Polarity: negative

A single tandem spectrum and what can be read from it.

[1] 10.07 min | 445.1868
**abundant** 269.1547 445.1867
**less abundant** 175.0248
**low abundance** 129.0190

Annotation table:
1 (445.1868): Composition C24H29O8-; not identified further.
